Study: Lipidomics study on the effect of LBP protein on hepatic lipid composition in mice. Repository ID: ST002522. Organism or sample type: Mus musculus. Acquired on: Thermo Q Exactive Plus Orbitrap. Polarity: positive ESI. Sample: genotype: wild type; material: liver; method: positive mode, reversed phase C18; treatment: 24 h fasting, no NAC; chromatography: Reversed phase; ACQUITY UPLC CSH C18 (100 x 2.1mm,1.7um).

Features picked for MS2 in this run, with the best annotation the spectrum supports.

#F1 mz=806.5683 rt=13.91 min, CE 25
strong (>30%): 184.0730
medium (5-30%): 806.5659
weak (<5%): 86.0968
Level 3: PC 38:6 | C46H80NO8P | [M+H]+. Only the total of carbons and double bonds is known.

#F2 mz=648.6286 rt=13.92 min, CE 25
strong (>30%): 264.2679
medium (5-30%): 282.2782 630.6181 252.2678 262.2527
Main product ions: 630.6181 C42H80NO2+, 264.2679 C18H34N+. Fragments are those of a ceramide. Mass fits Cer 18:1;O2/24:1, C42H81NO3, as [M+H]+.

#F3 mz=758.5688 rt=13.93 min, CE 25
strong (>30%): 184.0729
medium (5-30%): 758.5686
Lipid PC 34:2 (C42H80NO8P, [M+H]+); chains and positions are not fixed.

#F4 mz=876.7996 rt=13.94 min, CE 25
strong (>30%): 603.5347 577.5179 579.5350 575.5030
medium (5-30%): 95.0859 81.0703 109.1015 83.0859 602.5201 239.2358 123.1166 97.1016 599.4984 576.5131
Fragments: 603.5347 C39H71O4+, 579.5350 C37H71O4+, 577.5179 C37H69O4+, 575.5030 C37H67O4+, 95.0859 C7H11+, 81.0703 C6H9+. triacylglycerol; TG 52:2; C55H102O6; [M+NH4]+.

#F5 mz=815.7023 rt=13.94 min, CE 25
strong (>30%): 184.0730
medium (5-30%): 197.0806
SM 42:1;O2, C47H95N2O6P, [M+H]+; sphingomyelin by its class-specific fragments. Sum composition; the individual chains are not resolved.

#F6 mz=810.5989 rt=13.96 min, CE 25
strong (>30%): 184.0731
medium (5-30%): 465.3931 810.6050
Assigned ions: 465.3931 C29H53O4+, 184.0731 C5H15NO4P+. PC 38:4, C46H84NO8P, [M+H]+; phosphatidylcholine by its class-specific fragments. Only the total of carbons and double bonds is known.

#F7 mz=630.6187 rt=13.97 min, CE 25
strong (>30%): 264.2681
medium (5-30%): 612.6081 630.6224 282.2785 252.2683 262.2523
Fragments: 612.6081 C42H78NO+, 282.2785 C18H36NO+, 264.2681 C18H34N+, 252.2683 C17H34N+. ceramide; Cer 18:1;O2/24:1; C42H81NO3; [M+H-H2O]+.

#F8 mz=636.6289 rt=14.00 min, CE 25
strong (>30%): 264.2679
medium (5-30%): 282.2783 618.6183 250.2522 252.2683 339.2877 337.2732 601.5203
Fragment formulas: 618.6183 C41H80NO2+, 264.2679 C18H34N+. Fragments are those of a ceramide. Mass fits Cer 18:1;O2/23:0, C41H81NO3, as [M+H]+.

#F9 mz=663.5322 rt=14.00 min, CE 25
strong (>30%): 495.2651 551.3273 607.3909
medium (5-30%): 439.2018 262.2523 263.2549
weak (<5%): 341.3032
Unassigned.

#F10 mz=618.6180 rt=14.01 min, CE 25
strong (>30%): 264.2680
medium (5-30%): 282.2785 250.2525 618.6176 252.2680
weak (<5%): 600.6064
Fragment formulas: 282.2785 C18H36NO+, 264.2680 C18H34N+, 250.2525 C17H32N+. The ion is C41H80NO2+. Class: Sphingolipids.

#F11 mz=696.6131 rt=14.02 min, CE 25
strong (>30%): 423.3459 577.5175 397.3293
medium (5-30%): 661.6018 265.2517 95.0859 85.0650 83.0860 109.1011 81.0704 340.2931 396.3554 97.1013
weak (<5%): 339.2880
Fragments: 577.5175 C37H69O4+, 423.3459 C26H47O4+, 95.0859 C7H11+. C42H82NO6+; most likely C42H78O6 as [M+NH4]+. No structure assigned. Class: Glycerolipids.

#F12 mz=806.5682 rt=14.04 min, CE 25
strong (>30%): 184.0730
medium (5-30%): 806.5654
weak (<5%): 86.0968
Peaks explained: 184.0730 C5H15NO4P+, 86.0968 C5H12N+. Lipid PC 38:6 (C46H80NO8P, [M+H]+); chains and positions are not fixed.

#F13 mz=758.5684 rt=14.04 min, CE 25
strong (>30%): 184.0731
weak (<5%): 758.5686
Lipid PC 34:2 (C42H80NO8P, [M+H]+); chains and positions are not fixed.

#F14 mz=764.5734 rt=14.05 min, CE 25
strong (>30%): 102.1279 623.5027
Unknown.

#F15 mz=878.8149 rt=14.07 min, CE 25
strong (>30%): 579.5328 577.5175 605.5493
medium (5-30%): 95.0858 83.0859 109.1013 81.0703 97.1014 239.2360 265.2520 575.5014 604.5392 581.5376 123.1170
triacylglycerol; TG 52:1; C55H104O6; [M+NH4]+.

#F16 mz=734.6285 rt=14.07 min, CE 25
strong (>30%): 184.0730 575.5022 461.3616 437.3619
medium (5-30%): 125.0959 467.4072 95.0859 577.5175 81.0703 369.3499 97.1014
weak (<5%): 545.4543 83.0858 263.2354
Assigned ions: 575.5022 C37H67O4+, 461.3616 C29H49O4+, 437.3619 C27H49O4+. Lipid: TG 42:3 (C45H80O6, [M+NH4]+).

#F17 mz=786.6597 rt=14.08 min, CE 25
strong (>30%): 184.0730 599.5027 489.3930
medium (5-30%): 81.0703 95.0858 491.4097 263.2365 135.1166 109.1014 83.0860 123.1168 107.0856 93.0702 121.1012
Assigned ions: 599.5027 C39H67O4+, 489.3930 C31H53O4+, 95.0858 C7H11+, 81.0703 C6H9+. Lipid: TG 46:5 (C49H84O6, [M+NH4]+). Sum composition; the individual chains are not resolved.

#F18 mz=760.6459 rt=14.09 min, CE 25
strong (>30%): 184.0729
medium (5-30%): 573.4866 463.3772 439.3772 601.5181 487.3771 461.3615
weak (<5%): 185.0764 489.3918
Not annotated.

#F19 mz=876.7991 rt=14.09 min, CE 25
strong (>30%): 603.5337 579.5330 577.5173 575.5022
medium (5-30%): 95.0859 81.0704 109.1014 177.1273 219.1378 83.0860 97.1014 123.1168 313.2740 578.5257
Peaks explained: 603.5337 C39H71O4+, 575.5022 C37H67O4+. Level 3: TG 52:2 | C55H102O6 | [M+NH4]+. Sum composition; the individual chains are not resolved.

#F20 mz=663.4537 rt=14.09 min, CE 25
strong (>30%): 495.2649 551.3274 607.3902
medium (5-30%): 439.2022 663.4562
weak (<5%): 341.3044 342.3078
Losses: C4H8 (butene) to 607.3902. [M+H]+ of Tris(2,4-di-tert-butylphenyl)phosphate (C42H63O4P); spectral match. CC(C)(C)c1cc(C(C)(C)C)ccc1OP(=O)(Oc1ccc(C(C)(C)C)cc1C(C)(C)C)Oc1ccc(C(C)(C)C)cc1C(C)(C)C

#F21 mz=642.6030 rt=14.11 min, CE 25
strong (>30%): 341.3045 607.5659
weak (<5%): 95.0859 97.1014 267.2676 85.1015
Assigned ions: 607.5659 C39H75O4+, 341.3045 C21H41O3+. Head-group and chain ions give diacylglycerol: DG 18:0_18:0, C39H76O5, [M+NH4]+. The spectrum gives chain length, not branching or attachment site.

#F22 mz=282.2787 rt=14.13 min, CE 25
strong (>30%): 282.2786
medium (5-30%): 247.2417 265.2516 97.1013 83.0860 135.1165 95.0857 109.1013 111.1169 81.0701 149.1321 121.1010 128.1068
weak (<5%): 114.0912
Peaks explained: 247.2417 C18H31+, 135.1165 C10H15+, 109.1013 C8H13+, 97.1013 C7H13+, 95.0857 C7H11+, 83.0860 C6H11+. The ion is C18H36NO+. Class: Fatty Acyls.

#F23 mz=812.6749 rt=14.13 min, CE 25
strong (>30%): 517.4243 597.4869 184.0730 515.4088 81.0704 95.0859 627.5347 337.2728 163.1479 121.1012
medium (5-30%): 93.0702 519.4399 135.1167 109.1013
Assigned ions: 597.4869 C39H65O4+, 517.4243 C33H57O4+, 515.4088 C33H55O4+. [M+NH4]+ of TG 48:6, C51H86O6 (rule-based lipid annotation).

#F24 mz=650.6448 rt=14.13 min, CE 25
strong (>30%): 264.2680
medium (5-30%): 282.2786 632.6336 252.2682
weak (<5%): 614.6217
Main product ions: 632.6336 C42H82NO2+, 282.2786 C18H36NO+, 264.2680 C18H34N+, 252.2682 C17H34N+. ceramide; Cer 18:1;O2/24:0; C42H83NO3; [M+H]+.

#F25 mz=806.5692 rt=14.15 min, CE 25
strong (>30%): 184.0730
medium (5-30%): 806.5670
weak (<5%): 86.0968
Peaks explained: 184.0730 C5H15NO4P+, 86.0968 C5H12N+. Lipid PC 38:6 (C46H80NO8P, [M+H]+); chains and positions are not fixed.

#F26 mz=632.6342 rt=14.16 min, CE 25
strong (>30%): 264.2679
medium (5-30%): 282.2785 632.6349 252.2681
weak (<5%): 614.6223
Fragments: 614.6223 C42H80NO+, 282.2785 C18H36NO+, 264.2679 C18H34N+, 252.2681 C17H34N+. Fragments are those of a ceramide. Mass fits Cer 18:1;O2/24:0, C42H83NO3, as [M+H-H2O]+.

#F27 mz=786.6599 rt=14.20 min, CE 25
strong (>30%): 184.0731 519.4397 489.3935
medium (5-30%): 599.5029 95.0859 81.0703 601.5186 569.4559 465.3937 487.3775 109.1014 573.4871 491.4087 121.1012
Main product ions: 599.5029 C39H67O4+, 519.4397 C33H59O4+, 489.3935 C31H53O4+, 95.0859 C7H11+. Lipid: TG 46:5 (C49H84O6, [M+NH4]+).

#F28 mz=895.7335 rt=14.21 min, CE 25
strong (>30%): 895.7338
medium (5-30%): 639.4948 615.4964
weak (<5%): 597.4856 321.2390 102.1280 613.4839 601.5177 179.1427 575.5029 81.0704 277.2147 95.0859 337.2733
Fragments: 639.4948 C39H68NaO5+, 615.4964 C37H68NaO5+. Ion formula probably C55H100NaO7+.

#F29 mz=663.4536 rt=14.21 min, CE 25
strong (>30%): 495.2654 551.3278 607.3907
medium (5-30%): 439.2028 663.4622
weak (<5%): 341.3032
The precursor loses C4H8 (butene) to 607.3907. [M+H]+, C42H63O4P, CC(C)(C)c1ccc(OP(=O)(Oc2ccc(C(C)(C)C)cc2C(C)(C)C)Oc2ccc(C(C)(C)C)cc2C(C)(C)C)c(C(C)(C)C)c1, Tris(2,4-di-tert-butylphenyl)phosphate [level 2]

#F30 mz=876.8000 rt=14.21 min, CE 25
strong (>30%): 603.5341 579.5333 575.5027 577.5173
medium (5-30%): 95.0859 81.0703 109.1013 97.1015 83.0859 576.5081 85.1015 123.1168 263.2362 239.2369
Main product ions: 603.5341 C39H71O4+, 579.5333 C37H71O4+. triacylglycerol; TG 52:2; C55H102O6; [M+NH4]+.

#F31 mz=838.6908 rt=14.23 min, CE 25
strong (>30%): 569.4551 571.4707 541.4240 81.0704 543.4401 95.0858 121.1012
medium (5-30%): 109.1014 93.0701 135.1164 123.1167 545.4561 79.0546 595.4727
Main product ions: 571.4707 C37H63O4+, 569.4551 C37H61O4+, 541.4240 C35H57O4+, 81.0704 C6H9+. Lipid: TG 50:7 (C53H88O6, [M+NH4]+).

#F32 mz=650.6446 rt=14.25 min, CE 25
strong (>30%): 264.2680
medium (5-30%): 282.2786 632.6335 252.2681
Main product ions: 632.6335 C42H82NO2+, 282.2786 C18H36NO+, 264.2680 C18H34N+. Level 3: Cer 18:1;O2/24:0 | C42H83NO3 | [M+H]+.

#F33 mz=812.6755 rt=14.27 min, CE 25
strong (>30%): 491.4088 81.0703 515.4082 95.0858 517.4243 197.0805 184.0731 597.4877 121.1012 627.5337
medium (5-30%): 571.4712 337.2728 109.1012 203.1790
Fragment formulas: 491.4088 C31H55O4+, 81.0703 C6H9+. Lipid: TG 48:6 (C51H86O6, [M+NH4]+). Sum composition; the individual chains are not resolved.
